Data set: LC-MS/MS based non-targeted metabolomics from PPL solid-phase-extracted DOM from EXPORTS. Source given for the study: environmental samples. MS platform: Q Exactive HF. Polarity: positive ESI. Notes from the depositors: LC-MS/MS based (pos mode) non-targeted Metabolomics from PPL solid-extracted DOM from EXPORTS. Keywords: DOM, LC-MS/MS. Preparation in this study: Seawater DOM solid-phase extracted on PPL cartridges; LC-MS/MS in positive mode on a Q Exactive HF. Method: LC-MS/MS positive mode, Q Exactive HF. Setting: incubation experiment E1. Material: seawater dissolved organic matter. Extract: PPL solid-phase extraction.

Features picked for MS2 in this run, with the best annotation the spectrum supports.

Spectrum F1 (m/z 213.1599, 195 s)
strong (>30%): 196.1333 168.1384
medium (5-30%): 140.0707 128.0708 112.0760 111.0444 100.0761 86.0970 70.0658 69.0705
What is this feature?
The ion is C11H21N2O2+.
Peak formulas, by exact mass: 69.0705 = C5H9+; 70.0658 = C4H8N+; 86.0970 = C5H12N+; 100.0761 = C5H10NO+; 111.0444 = C6H7O2+; 112.0760 = C6H10NO+; 128.0708 = C6H10NO2+ (loss of C5H11N); 140.0707 = C7H10NO2+ (loss of C4H11N); 168.1384 = C10H18NO+ (loss of CH3NO); 196.1333 = C11H18NO2+ (loss of NH3)

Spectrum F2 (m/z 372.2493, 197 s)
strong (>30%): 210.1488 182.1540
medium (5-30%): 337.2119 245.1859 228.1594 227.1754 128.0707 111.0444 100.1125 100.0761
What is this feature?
The ion is C18H34N3O5+. Class: Fatty Acyls.
Peak formulas, by exact mass: 100.0761 = C5H10NO+; 100.1125 = C6H14N+; 111.0444 = C6H7O2+; 128.0707 = C6H10NO2+; 182.1540 = C11H20NO+; 210.1488 = C12H20NO2+; 227.1754 = C12H23N2O2+; 228.1594 = C12H22NO3+; 245.1859 = C12H25N2O3+

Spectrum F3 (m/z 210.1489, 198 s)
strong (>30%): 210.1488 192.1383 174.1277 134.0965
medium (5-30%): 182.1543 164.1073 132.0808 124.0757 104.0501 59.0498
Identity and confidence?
The ion is C12H20NO2+.
Peak formulas, by exact mass: 59.0498 = C3H7O+; 104.0501 = C7H6N+; 124.0757 = C7H10NO+ (loss of C5H10O); 132.0808 = C9H10N+ (loss of C3H10O2); 134.0965 = C9H12N+ (loss of C3H8O2); 164.1073 = C10H14NO+ (loss of C2H6O); 174.1277 = C12H16N+ (loss of 2 H2O); 182.1543 = C11H20NO+ (loss of CO); 192.1383 = C12H18NO+ (loss of H2O); 210.1488 = C12H20NO2+ precursor

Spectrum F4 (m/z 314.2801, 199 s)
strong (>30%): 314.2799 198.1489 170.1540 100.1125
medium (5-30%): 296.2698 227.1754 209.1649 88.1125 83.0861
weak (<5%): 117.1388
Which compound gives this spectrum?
Ion C17H36N3O2+, likely [M+H]+ of C17H35N3O2; structure open.
Peak formulas, by exact mass: 83.0861 = C6H11+; 88.1125 = C5H14N+; 100.1125 = C6H14N+; 117.1388 = C6H17N2+; 170.1540 = C10H20NO+; 198.1489 = C11H20NO2+; 227.1754 = C12H23N2O2+ (loss of C5H13N); 296.2698 = C17H34N3O+ (loss of H2O); 314.2799 = C17H36N3O2+ precursor
Structure candidates for C17H35N3O2 [M+H]+, most likely first: CCCCCNC(=O)CCCCC(=O)NCCCCCCN (in silico) 20%; something else 80%

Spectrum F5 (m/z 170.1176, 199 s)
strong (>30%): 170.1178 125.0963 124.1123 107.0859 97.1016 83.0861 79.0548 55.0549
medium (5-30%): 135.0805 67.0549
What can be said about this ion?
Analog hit: Azelaic acid | O=C(O)CCCCCCCC(=O)O | [M+H-H2O]+ | delta -0.9840 | +HN -O. (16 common, 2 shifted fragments) That gives C9H16NO2+. The link is tentative.
Peak formulas, by exact mass: 55.0549 = C4H7+; 67.0549 = C5H7+; 79.0548 = C6H7+ (loss of C3H9NO2); 83.0861 = C6H11+ (loss of C3H5NO2); 97.1016 = C7H13+ (loss of C2H3NO2); 107.0859 = C8H11+ (loss of CH5NO2); 124.1123 = C8H14N+ (loss of CH2O2); 125.0963 = C8H13O+ (loss of CH3NO); 135.0805 = C9H11O+ (loss of H2O + NH3); 170.1178 = C9H16NO2+ precursor

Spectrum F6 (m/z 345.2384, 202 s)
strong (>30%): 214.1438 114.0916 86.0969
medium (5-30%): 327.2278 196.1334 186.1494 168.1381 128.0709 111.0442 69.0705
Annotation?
Ion C17H33N2O5+, likely [M+H]+ of C17H32N2O5; structure open.
Peak formulas, by exact mass: 69.0705 = C5H9+; 86.0969 = C5H12N+; 111.0442 = C6H7O2+; 114.0916 = C6H12NO+; 128.0709 = C6H10NO2+; 168.1381 = C10H18NO+; 186.1494 = C10H20NO2+; 196.1334 = C11H18NO2+; 214.1438 = C11H20NO3+; 327.2278 = C17H31N2O4+ (loss of H2O)

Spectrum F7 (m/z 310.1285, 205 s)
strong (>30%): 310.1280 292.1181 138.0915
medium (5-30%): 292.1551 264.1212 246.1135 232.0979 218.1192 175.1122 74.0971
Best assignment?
Ion C15H20NO6+, likely [M+H]+ of C15H19NO6; structure open.
Peak formulas, by exact mass: 74.0971 = C4H12N+; 138.0915 = C8H12NO+; 175.1122 = C12H15O+; 232.0979 = C13H14NO3+ (loss of C2H6O3); 246.1135 = C14H16NO3+ (loss of CH2O2 + H2O); 292.1181 = C15H18NO5+ (loss of H2O); 310.1280 = C15H20NO6+ precursor

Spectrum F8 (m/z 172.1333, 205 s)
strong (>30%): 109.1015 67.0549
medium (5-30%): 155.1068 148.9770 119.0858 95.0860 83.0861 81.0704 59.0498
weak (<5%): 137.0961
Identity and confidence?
The ion is C9H18NO2+.
Peak formulas, by exact mass: 59.0498 = C3H7O+; 67.0549 = C5H7+; 81.0704 = C6H9+ (loss of C3H9NO2); 83.0861 = C6H11+ (loss of C3H7NO2); 95.0860 = C7H11+ (loss of C2H7NO2); 109.1015 = C8H13+ (loss of CH5NO2); 119.0858 = C9H11+ (loss of 2 H2O + NH3); 137.0961 = C9H13O+ (loss of H2O + NH3); 155.1068 = C9H15O2+ (loss of NH3)

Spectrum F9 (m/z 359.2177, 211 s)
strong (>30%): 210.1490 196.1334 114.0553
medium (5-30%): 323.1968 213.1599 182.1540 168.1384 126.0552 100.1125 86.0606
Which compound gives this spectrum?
Ion C17H31N2O6+, likely [M+H]+ of C17H30N2O6; structure open.
Peak formulas, by exact mass: 86.0606 = C4H8NO+; 100.1125 = C6H14N+; 114.0553 = C5H8NO2+; 126.0552 = C6H8NO2+; 168.1384 = C10H18NO+; 182.1540 = C11H20NO+; 196.1334 = C11H18NO2+; 210.1490 = C12H20NO2+; 213.1599 = C11H21N2O2+; 323.1968 = C17H27N2O4+ (loss of 2 H2O)
Structure candidates for C17H30N2O6 [M+H]+, most likely first: O=C(O)CCCCC(=O)NCCCCCCNC(=O)CCCC(=O)O (in silico) 13%; something else 87%

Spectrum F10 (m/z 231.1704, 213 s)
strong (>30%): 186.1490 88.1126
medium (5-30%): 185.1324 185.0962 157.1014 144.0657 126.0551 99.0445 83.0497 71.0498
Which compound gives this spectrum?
The ion is C11H23N2O3+.
Peak formulas, by exact mass: 71.0498 = C4H7O+; 83.0497 = C5H7O+; 88.1126 = C5H14N+; 99.0445 = C5H7O2+; 126.0551 = C6H8NO2+; 144.0657 = C6H10NO3+ (loss of C5H13N); 186.1490 = C10H20NO2+ (loss of CH3NO)

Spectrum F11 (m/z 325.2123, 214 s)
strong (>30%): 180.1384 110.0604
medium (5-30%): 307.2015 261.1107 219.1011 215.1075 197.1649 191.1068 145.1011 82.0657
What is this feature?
The ion is C17H29N2O4+.
Peak formulas, by exact mass: 82.0657 = C5H8N+; 110.0604 = C6H8NO+; 145.1011 = C11H13+; 180.1384 = C11H18NO+; 191.1068 = C12H15O2+; 197.1649 = C11H21N2O+; 215.1075 = C14H15O2+; 307.2015 = C17H27N2O3+ (loss of H2O)

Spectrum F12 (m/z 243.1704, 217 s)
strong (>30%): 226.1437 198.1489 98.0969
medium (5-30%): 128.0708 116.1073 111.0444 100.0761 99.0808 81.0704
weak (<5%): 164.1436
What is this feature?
The ion is C12H23N2O3+.
Peak formulas, by exact mass: 81.0704 = C6H9+; 98.0969 = C6H12N+; 99.0808 = C6H11O+; 100.0761 = C5H10NO+; 111.0444 = C6H7O2+; 116.1073 = C6H14NO+; 128.0708 = C6H10NO2+; 198.1489 = C11H20NO2+ (loss of CH3NO); 226.1437 = C12H20NO3+ (loss of NH3)
Structure candidates for C12H22N2O3 [M+H]+, most likely first: NC(=O)CCCCC(=O)NCCCCCC=O (in silico) 11%; something else 89%
